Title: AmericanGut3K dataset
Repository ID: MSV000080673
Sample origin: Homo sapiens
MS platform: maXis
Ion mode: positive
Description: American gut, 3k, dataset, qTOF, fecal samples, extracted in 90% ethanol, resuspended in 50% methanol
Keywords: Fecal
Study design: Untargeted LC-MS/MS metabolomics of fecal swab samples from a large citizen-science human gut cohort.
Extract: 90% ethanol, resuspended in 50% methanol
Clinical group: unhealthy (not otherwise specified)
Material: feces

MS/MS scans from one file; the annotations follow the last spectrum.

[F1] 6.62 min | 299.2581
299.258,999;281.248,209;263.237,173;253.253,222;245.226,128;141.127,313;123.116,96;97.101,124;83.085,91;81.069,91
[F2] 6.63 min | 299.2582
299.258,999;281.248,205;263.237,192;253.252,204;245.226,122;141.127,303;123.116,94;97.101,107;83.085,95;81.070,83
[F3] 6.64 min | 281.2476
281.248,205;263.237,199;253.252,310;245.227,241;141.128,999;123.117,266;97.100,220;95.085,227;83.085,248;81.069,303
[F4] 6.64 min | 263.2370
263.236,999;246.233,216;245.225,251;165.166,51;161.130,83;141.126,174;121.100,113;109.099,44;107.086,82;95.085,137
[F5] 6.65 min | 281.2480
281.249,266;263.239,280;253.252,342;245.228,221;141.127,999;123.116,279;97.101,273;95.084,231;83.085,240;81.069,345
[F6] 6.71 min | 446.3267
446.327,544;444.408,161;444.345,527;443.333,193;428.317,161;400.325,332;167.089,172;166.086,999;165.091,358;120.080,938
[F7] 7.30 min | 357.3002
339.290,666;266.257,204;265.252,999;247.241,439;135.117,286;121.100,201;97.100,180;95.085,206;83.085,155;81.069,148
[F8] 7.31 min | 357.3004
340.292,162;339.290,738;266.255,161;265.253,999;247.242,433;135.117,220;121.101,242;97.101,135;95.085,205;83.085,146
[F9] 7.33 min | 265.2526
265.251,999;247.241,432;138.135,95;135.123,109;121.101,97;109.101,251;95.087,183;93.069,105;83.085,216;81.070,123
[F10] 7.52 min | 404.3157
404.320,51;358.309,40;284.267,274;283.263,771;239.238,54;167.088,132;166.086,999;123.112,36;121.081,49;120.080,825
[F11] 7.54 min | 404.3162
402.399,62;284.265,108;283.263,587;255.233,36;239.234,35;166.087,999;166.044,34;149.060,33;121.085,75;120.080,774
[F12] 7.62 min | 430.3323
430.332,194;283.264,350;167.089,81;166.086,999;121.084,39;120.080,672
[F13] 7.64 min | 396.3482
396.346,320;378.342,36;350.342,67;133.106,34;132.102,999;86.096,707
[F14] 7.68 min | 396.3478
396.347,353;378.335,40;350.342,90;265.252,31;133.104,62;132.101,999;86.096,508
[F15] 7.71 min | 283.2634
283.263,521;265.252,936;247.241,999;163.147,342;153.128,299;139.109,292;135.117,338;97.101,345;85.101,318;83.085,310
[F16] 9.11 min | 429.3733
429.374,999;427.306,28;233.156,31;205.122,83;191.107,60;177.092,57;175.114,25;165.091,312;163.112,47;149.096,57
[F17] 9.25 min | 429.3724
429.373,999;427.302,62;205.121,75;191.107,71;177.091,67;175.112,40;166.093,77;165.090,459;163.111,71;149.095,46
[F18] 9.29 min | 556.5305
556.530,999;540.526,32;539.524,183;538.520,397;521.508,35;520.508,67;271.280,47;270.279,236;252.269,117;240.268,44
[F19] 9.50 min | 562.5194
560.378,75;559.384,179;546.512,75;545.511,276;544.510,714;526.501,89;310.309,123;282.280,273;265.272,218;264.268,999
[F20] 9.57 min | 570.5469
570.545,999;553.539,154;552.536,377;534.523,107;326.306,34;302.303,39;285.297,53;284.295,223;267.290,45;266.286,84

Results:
F1 (299.2581): The ion is C18H35O3+. Likely class: Fatty Acyls.
Peaks: 81.069 = C6H9+ | 83.085 = C6H11+ | 97.101 = C7H13+ | 123.116 = C9H15+ | 141.127 = C9H17O+ | 245.226 = C18H29+ (3 H2O lost) | 253.253 = C17H33O+ (CH2O2 lost) | 263.237 = C18H31O+ (2 H2O lost) | 281.248 = C18H33O2+ (H2O lost) | 299.258 = C18H35O3+ precursor
F2 (299.2582): The ion is C18H35O3+. Likely class: Fatty Acyls.
Peaks: 81.070 = C6H9+ | 83.085 = C6H11+ | 97.101 = C7H13+ | 123.116 = C9H15+ | 141.127 = C9H17O+ | 245.226 = C18H29+ (3 H2O lost) | 253.252 = C17H33O+ (CH2O2 lost) | 263.237 = C18H31O+ (2 H2O lost) | 281.248 = C18H33O2+ (H2O lost) | 299.258 = C18H35O3+ precursor
F3 (281.2476): The ion is C18H33O2+.
Peaks: 81.069 = C6H9+ | 83.085 = C6H11+ | 95.085 = C7H11+ | 97.100 = C7H13+ | 123.117 = C9H15+ | 141.128 = C9H17O+ | 245.227 = C18H29+ (2 H2O lost) | 253.252 = C17H33O+ (CO lost) | 263.237 = C18H31O+ (H2O lost) | 281.248 = C18H33O2+ precursor
F4 (263.2370): The ion is C18H31O+.
Peaks: 95.085 = C7H11+ | 107.086 = C8H11+ | 121.100 = C9H13+ | 245.225 = C18H29+ (H2O lost) | 246.233 = C18H30+• | 263.236 = C18H31O+ precursor
F5 (281.2480): The ion is C18H33O2+.
Peaks: 81.069 = C6H9+ | 83.085 = C6H11+ | 97.101 = C7H13+ | 123.116 = C9H15+ | 141.127 = C9H17O+ | 253.252 = C17H33O+ (CO lost) | 281.249 = C18H33O2+ precursor
F6 (446.3267): The ion is C27H44NO4+. Likely class: Carboxylic acids and derivatives.
Peaks: 120.080 = C8H10N+ | 165.091 = C10H13O2+ | 166.086 = C9H12NO2+ | 428.317 = C27H42NO3+ (H2O lost) | 446.327 = C27H44NO4+ precursor
F7 (357.3002): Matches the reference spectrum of MG 18:1: C21H40O4, ion [M+H]+. The chain is known only by its carbons and double bonds. (monoacylglycerol).
Peaks: 81.069 = C6H9+ | 83.085 = C6H11+ | 95.085 = C7H11+ | 97.100 = C7H13+ | 121.100 = C9H13+ | 135.117 = C10H15+ | 247.241 = C18H31+ | 265.252 = C18H33O+ (C3H8O3 lost) | 339.290 = C21H39O3+ (H2O lost)
F8 (357.3004): [M+H]+ of MG 18:1, C21H40O4; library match, given at the level the spectrum supports. Double-bond position and branching are not determined. Belongs to monoacylglycerol.
Peaks: 83.085 = C6H11+ | 95.085 = C7H11+ | 97.101 = C7H13+ | 121.101 = C9H13+ | 135.117 = C10H15+ | 247.242 = C18H31+ | 265.253 = C18H33O+ (C3H8O3 lost) | 339.290 = C21H39O3+ (H2O lost)
F9 (265.2526): The ion is C18H33O+.
Peaks: 81.070 = C6H9+ | 83.085 = C6H11+ | 93.069 = C7H9+ | 109.101 = C8H13+ | 121.101 = C9H13+ | 247.241 = C18H31+ (H2O lost) | 265.251 = C18H33O+ precursor
F10 (404.3157): [M+H]+ of C25H41NO3. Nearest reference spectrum Phe-C16:0, CCCCCCCCCCCCCCCC(=O)NC(Cc1ccccc1)C(=O)O; the fit is partial, so an isomer is as likely. Chain, branch and double-bond positions are not determined.
Peaks: 120.080 = C8H10N+ | 166.086 = C9H12NO2+ | 283.263 = C18H35O2+ | 358.309 = C24H40NO+ (CH2O2 lost) | 404.320 = C25H42NO3+ precursor
F11 (404.3162): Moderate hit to Phe-C16:0, C(=O)(CCCCCCCCCCCCCCC)NC(Cc1ccccc1)C(=O)O; C25H41NO3 as [M+H]+. The formula is firmer than the structure. Chain, branch and double-bond positions are not determined.
Peaks: 120.080 = C8H10N+ | 149.060 = C9H9O2+ | 166.087 = C9H12NO2+ | 283.263 = C18H35O2+
F12 (430.3323): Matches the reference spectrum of FA 18:1 amide of phenylalanine: C27H43NO3, ion [M+H]+. Class: N-acyl amide.
Peaks: 120.080 = C8H10N+ | 166.086 = C9H12NO2+ | 430.332 = C27H44NO3+ precursor
F13 (396.3482): [M+H]+ of FA 18:1 amide of leucine, C24H45NO3; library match, given at the level the spectrum supports.
Peaks: 86.096 = C5H12N+ | 132.102 = C6H14NO2+ | 350.342 = C23H44NO+ (CH2O2 lost) | 396.346 = C24H46NO3+ precursor
F14 (396.3478): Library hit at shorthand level: FA 18:1 amide of leucine | C24H45NO3 | [M+H]+. Belongs to N-acyl amide.
Peaks: 86.096 = C5H12N+ | 132.101 = C6H14NO2+ | 350.342 = C23H44NO+ (CH2O2 lost) | 378.335 = C24H44NO2+ (H2O lost) | 396.347 = C24H46NO3+ precursor
F15 (283.2634): The ion is C18H35O2+.
Peaks: 83.085 = C6H11+ | 85.101 = C6H13+ | 97.101 = C7H13+ | 135.117 = C10H15+ | 247.241 = C18H31+ (2 H2O lost) | 265.252 = C18H33O+ (H2O lost) | 283.263 = C18H35O2+ precursor
F16 (429.3733): The ion is C29H49O2+. Likely class: Prenol lipids.
Chance of each structure for C29H48O2 [M+H]+: Cc1c(C)c2c(c(C)c1O)CCC(C)(C=CCC(C)CCCC(C)CCCC(C)C)O2: 26% | none of these: 74%
Peaks: 149.096 = C10H13O+ | 163.112 = C11H15O+ | 165.091 = C10H13O2+ | 177.092 = C11H13O2+ | 205.122 = C13H17O2+ | 429.374 = C29H49O2+ precursor
F17 (429.3724): The ion is C29H49O2+.
Peaks: 149.095 = C10H13O+ | 163.111 = C11H15O+ | 165.090 = C10H13O2+ | 175.112 = C12H15O+ | 177.091 = C11H13O2+ | 205.121 = C13H17O2+ | 429.373 = C29H49O2+ precursor
F18 (556.5305): C34H70NO4+; most likely C34H69NO4 as [M+H]+. No structure assigned.
Peaks: 240.268 = C16H34N+ | 252.269 = C17H34N+ | 270.279 = C17H36NO+ | 520.508 = C34H66NO2+ (2 H2O lost) | 538.520 = C34H68NO3+ (H2O lost) | 556.530 = C34H70NO4+ precursor
F19 (562.5194): ceramide; Cer 18:1;O2/18:2; C36H67NO3; [M+H]+.
Peaks: 264.268 = C18H34N+ | 310.309 = C20H40NO+ | 544.510 = C36H66NO2+ (H2O lost)
F20 (570.5469): C35H72NO4+; most likely C35H71NO4 as [M+H]+. No structure assigned. Likely class: Sphingolipids.
Peaks: 284.295 = C18H38NO+ | 534.523 = C35H68NO2+ (2 H2O lost) | 552.536 = C35H70NO3+ (H2O lost) | 570.545 = C35H72NO4+ precursor
